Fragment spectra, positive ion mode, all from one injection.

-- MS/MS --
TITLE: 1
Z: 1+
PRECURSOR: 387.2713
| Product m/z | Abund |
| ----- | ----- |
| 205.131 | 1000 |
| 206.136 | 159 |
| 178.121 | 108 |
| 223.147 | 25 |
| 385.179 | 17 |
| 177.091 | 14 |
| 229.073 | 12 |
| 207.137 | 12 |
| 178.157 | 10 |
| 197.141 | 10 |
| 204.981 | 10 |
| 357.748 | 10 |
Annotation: Composition C20H36N4NaO2+; not identified further. Estimated probability 0.98. Retention time: 3.7 min.
Fragment ions: 205.131 = C10H18N2NaO+ (loss of C10H18N2O)

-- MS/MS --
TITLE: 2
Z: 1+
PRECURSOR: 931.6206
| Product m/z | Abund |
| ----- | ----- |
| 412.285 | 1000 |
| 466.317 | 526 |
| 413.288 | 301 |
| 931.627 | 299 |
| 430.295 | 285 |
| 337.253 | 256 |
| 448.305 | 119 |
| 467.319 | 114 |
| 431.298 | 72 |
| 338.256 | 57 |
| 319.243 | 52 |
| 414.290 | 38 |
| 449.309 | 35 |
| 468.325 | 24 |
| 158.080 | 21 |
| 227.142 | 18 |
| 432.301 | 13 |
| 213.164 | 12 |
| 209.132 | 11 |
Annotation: Composition C52H87N2O12+; not identified further. Class: Steroids and steroid derivatives. Estimated probability 1.00. Retention time: 4.2 min.
Fragment ions: 931.627 = C52H87N2O12+ precursor; 466.317 = C26H44NO6+; 430.295 = C26H40NO4+; 412.285 = C26H38NO3+; 337.253 = C24H33O+; 319.243 = C24H31+

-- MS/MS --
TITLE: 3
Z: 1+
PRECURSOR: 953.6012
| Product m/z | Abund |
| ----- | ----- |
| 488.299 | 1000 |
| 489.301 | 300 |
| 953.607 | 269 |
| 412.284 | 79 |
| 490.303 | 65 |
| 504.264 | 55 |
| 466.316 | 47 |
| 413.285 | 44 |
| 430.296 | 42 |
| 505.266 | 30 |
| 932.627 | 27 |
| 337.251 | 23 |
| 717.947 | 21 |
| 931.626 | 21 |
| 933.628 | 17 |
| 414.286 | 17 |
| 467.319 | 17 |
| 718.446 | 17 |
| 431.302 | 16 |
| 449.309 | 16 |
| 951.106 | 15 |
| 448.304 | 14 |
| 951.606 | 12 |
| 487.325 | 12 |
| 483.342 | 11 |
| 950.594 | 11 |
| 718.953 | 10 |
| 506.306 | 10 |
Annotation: Composition C52H86N2NaO12+; not identified further. Estimated probability 1.00. Retention time: 4.2 min.

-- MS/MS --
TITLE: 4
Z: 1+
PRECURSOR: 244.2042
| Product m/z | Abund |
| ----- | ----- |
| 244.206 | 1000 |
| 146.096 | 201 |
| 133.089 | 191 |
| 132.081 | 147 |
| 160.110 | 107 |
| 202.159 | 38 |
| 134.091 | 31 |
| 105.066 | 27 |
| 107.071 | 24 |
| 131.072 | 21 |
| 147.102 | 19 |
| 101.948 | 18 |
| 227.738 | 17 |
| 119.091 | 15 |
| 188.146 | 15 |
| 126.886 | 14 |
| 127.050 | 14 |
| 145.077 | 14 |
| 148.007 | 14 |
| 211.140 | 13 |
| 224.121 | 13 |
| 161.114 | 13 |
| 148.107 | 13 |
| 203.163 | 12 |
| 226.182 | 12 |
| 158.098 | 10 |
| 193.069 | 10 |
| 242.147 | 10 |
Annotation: Composition C17H26N+; not identified further. Estimated probability 0.99. Retention time: 4.2 min.
Fragment ions: 244.206 = C17H26N+ precursor; 202.159 = C14H20N+ (loss of C3H6); 188.146 = C13H18N+ (loss of C4H8); 158.098 = C11H12N+ (loss of C6H14); 146.096 = C10H12N+ (loss of C7H14); 132.081 = C9H10N+ (loss of C8H16)

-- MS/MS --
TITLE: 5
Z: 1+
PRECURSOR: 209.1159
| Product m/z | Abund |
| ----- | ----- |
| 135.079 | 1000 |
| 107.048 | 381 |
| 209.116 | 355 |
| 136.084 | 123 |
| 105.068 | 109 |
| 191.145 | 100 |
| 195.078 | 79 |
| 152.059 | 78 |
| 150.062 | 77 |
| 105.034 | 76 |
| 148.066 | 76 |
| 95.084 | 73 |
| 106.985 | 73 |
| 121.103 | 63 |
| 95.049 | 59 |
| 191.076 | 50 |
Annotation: Composition C12H17O3+; not identified further. Estimated probability 0.98. Retention time: 4.5 min.
Structure candidates for C12H16O3 [M+H]+, most likely first: ethyl 2-(4-ethoxyphenyl)acetate, CCOC(=O)Cc1ccc(OCC)cc1: 0.11; other: 0.89
Fragment ions: 209.116 = C12H17O3+ precursor; 135.079 = C9H11O+ (loss of C3H6O2); 121.103 = C9H13+ (loss of C3H4O3); 107.048 = C7H7O+ (loss of C5H10O2); 105.034 = C7H5O+ (loss of C5H12O2); 95.084 = C7H11+ (loss of C5H6O3); 95.049 = C6H7O+ (loss of C6H10O2)

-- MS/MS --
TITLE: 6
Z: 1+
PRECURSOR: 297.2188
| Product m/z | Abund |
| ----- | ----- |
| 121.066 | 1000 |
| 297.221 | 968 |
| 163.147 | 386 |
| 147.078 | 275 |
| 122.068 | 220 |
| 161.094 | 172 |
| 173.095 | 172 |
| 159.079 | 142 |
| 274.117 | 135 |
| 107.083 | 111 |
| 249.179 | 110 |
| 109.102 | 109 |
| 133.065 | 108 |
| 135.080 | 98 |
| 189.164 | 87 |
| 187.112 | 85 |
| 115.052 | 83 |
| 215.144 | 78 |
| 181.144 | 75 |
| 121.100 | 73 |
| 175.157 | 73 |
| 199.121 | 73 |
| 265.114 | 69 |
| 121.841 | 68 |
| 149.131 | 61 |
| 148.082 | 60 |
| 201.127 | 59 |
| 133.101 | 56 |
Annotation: Composition C21H29O+; not identified further. Estimated probability 1.00. Retention time: 8.4 min.
Structure candidates, most likely first: CCC1(O)CCC2C3CCC4=CC(=O)C=CC4(C)C3CCC21C as [M+H-H2O]+: 0.11; CC=C1CCC2C3CCC4=CC(=O)C=CC4(C)C3CCC12C as [M+H]+: 0.07; 17beta-Hydroxy-7alpha,17-dimethylandrosta-1,4-dien-3-one, CC1CC2=CC(=O)C=CC2(C)C2CCC3(C)C(CCC3(C)O)C12 as [M+H-H2O]+: 0.05; other: 0.77
Fragment ions: 297.221 = C21H29O+ precursor; 215.144 = C15H19O+ (loss of C6H10); 201.127 = C14H17O+ (loss of C7H12); 189.164 = C14H21+ (loss of C7H8O); 187.112 = C13H15O+ (loss of C8H14); 173.095 = C12H13O+ (loss of C9H16); 163.147 = C12H19+ (loss of C9H10O); 159.079 = C11H11O+ (loss of C10H18); 149.131 = C11H17+ (loss of C10H12O); 135.080 = C9H11O+ (loss of C12H18); 133.101 = C10H13+ (loss of C11H16O); 133.065 = C9H9O+ (loss of C12H20); 121.100 = C9H13+ (loss of C12H16O); 121.066 = C8H9O+ (loss of C13H20); 109.102 = C8H13+ (loss of C13H16O)

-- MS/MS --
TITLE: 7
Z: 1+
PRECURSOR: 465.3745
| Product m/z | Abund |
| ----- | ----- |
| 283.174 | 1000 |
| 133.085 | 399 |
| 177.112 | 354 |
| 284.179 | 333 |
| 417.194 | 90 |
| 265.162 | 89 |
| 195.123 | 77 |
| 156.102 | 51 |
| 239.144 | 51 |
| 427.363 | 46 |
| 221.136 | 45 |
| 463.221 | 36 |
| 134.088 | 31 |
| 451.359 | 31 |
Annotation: Ion C25H53O7+, likely [M+H]+ of C25H52O7; structure open. Estimated probability 0.97. Retention time: 8.6 min.
Structure candidates for C25H52O7 [M+H]+, most likely first: CCCCCCCCCCCCCOCCOCCOCCOCCOCCOCCO: 0.08; CCCCCCCCC(CCCC)OCCOCCOCCOCCOCCOCCO: 0.04; CCCCCCCC(CCCCC)OCCOCCOCCOCCOCCOCCO: 0.04; CCCCCCCCCCCC(C)OCCOCCOCCOCCOCCOCCO (in silico): 0.03; other: 0.81
Fragment ions: 283.174 = C12H27O7+ (loss of C13H26); 265.162 = C12H25O6+; 195.123 = C8H19O5+

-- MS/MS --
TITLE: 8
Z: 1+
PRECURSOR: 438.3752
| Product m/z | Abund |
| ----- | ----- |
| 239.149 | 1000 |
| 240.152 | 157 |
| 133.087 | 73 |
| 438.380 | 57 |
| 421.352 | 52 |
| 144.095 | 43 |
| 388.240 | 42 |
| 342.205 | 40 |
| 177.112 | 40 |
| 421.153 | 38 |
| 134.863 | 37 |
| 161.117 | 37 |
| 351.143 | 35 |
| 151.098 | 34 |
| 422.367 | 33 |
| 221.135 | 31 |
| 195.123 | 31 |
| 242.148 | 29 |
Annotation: Ion C23H52NO6+, likely [M+NH4]+ of C23H48O6; structure open. Class: Organooxygen compounds. Estimated probability 0.92. Retention time: 8.7 min.
Structure candidates for C23H48O6 [M+NH4]+, most likely first: 2-[2-[2-[2-(2-tridecoxyethoxy)ethoxy]ethoxy]ethoxy]ethanol, CCCCCCCCCCCCCOCCOCCOCCOCCOCCO: 0.16; CCCCCCCCCCCC(C)OCCOCCOCCOCCOCCO (in silico): 0.12; other: 0.72
Fragment ions: 438.380 = C23H52NO6+ precursor; 421.352 = C23H49O6+ (loss of NH3); 239.149 = C10H23O6+ (loss of C13H29N)

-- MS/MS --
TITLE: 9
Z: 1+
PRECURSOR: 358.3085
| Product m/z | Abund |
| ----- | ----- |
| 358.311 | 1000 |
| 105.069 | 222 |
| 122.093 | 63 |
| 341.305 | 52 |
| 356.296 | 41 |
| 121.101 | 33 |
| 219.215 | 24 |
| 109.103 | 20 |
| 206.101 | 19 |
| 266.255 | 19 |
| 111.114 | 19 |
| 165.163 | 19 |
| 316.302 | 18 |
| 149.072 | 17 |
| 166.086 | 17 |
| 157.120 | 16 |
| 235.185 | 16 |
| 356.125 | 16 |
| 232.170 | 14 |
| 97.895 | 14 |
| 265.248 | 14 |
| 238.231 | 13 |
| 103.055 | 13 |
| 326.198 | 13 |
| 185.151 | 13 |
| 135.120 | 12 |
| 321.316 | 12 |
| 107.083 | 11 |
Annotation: Ion C24H40NO+, likely [M+H]+ of C24H39NO; structure open. Estimated probability 0.93. Retention time: 10.1 min.
Fragment ions: 358.311 = C24H40NO+ precursor; 316.302 = C22H38N+ (loss of C2H2O); 232.170 = C15H22NO+ (loss of C9H18); 165.163 = C12H21+ (loss of C12H19NO); 121.101 = C9H13+; 105.069 = C8H9+; 103.055 = C8H7+

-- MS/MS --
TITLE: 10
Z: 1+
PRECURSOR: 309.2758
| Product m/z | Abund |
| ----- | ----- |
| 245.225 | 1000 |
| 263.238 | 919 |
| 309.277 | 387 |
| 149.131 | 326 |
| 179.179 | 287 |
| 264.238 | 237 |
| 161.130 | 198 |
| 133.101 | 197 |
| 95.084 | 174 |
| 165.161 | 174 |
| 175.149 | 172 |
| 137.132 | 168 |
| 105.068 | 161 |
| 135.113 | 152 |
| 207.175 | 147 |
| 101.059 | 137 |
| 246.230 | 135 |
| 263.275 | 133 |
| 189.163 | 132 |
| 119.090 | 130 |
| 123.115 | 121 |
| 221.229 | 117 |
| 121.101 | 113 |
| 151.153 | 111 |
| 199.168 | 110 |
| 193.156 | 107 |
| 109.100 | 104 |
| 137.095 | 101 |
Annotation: Composition C20H37O2+; not identified further. Estimated probability 1.00. Retention time: 11.5 min.
Fragment ions: 309.277 = C20H37O2+ precursor; 263.275 = C19H35+ (loss of CH2O2); 263.238 = C18H31O+ (loss of C2H6O); 245.225 = C18H29+ (loss of C2H8O2); 221.229 = C16H29+ (loss of C4H8O2); 207.175 = C14H23O+ (loss of C6H14O); 199.168 = C12H23O2+ (loss of C8H14); 179.179 = C13H23+ (loss of C7H14O2); 149.131 = C11H17+ (loss of C9H20O2); 137.132 = C10H17+ (loss of C10H20O2); 137.095 = C9H13O+ (loss of C11H24O); 133.101 = C10H13+ (loss of C10H24O2); 123.115 = C9H15+ (loss of C11H22O2); 121.101 = C9H13+ (loss of C11H24O2); 109.100 = C8H13+; 105.068 = C8H9+; 101.059 = C5H9O2+; 95.084 = C7H11+

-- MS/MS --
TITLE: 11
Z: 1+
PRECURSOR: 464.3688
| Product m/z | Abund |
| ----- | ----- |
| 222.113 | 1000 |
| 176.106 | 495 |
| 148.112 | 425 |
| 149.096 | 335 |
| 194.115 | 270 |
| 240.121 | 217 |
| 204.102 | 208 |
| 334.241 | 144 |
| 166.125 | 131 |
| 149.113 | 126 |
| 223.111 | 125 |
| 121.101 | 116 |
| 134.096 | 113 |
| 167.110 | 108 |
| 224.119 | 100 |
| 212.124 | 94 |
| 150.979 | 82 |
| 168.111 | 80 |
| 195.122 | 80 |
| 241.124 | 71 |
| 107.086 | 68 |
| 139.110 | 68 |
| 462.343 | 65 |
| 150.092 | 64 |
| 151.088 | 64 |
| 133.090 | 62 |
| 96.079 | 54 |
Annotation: Composition C28H50NO4+; not identified further. Estimated probability 0.93. Retention time: 11.5 min.
Fragment ions: 334.241 = C20H32NO3+ (loss of C8H18O); 240.121 = C12H18NO4+; 223.111 = C16H15O+; 222.113 = C12H16NO3+; 204.102 = C12H14NO2+; 176.106 = C11H14NO+; 150.092 = C9H12NO+; 149.096 = C10H13O+; 148.112 = C10H14N+; 134.096 = C9H12N+; 121.101 = C9H13+; 107.086 = C8H11+; 96.079 = C6H10N+

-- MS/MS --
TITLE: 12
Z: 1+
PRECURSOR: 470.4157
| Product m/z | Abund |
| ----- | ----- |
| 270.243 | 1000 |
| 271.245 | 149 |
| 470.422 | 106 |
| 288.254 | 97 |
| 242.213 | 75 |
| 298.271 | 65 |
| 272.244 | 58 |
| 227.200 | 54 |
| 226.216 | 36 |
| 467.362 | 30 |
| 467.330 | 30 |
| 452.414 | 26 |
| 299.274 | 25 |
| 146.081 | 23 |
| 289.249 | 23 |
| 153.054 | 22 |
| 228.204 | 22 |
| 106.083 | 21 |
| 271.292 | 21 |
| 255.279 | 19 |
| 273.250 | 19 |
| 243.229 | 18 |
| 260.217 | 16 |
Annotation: Ion C28H56NO4+, likely [M+H]+ of C28H55NO4; structure open. Estimated probability 0.95. Retention time: 11.8 min.
Structure candidates for C28H55NO4 [M+H]+, most likely first: 2-[dodecanoyl(2-hydroxyethyl)amino]ethyl dodecanoate, CCCCCCCCCCCC(=O)OCCN(CCO)C(=O)CCCCCCCCCCC: 0.43; 2-(2-dodecanoyloxyethylamino)ethyl dodecanoate, CCCCCCCCCCCC(=O)OCCNCCOC(=O)CCCCCCCCCCC: 0.08; other: 0.49
Fragment ions: 470.422 = C28H56NO4+ precursor; 298.271 = C18H36NO2+ (loss of C10H20O2); 288.254 = C16H34NO3+ (loss of C12H22O); 270.243 = C16H32NO2+; 242.213 = C14H28NO2+; 227.200 = C14H27O2+

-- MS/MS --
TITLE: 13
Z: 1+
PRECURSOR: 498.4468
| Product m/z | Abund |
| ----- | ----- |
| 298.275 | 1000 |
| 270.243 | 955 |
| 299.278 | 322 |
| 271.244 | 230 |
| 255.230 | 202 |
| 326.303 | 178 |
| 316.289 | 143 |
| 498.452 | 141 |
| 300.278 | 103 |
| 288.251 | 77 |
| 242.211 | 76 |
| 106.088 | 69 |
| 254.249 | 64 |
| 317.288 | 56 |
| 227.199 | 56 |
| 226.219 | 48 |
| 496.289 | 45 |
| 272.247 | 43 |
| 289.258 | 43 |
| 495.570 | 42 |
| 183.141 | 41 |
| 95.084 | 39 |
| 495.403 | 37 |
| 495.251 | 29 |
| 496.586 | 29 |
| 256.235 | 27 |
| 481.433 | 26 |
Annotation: Composition C30H60NO4+; not identified further. Estimated probability 0.98. Retention time: 12.6 min.
Fragment ions: 498.452 = C30H60NO4+ precursor; 326.303 = C20H40NO2+ (loss of C10H20O2); 298.275 = C18H36NO2+; 288.251 = C16H34NO3+; 270.243 = C16H32NO2+; 255.230 = C16H31O2+; 254.249 = C16H32NO+; 242.211 = C14H28NO2+; 227.199 = C14H27O2+; 226.219 = C14H28NO+; 106.088 = C4H12NO2+

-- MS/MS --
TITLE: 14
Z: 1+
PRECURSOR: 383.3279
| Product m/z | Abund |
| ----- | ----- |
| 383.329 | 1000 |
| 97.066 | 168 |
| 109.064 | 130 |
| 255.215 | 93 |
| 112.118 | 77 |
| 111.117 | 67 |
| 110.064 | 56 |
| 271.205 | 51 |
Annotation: Ion C27H43O+, likely [M+H]+ of C27H42O; structure open. Estimated probability 0.92. Retention time: 12.6 min.
Structure candidates for C27H42O [M+H]+, most likely first: CC(C)CC=CC(C)C1CCC2C3CCC4=CC(=O)CCC4(C)C3CCC12C: 0.30; CCC(C)C=CC(C)C1CCC2C3CCC4=CC(=O)CCC4(C)C3CCC12C: 0.21; other: 0.49
Fragment ions: 383.329 = C27H43O+ precursor; 271.205 = C19H27O+ (loss of C8H16); 111.117 = C8H15+; 109.064 = C7H9O+; 97.066 = C6H9O+

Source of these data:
Species: Cyanobacteria
Acquired on: maXis
Preparation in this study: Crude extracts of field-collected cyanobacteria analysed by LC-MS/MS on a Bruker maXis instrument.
Run details: method: maXis LC-MS/MS; material: field-collected marine cyanobacteria crude extract
Title: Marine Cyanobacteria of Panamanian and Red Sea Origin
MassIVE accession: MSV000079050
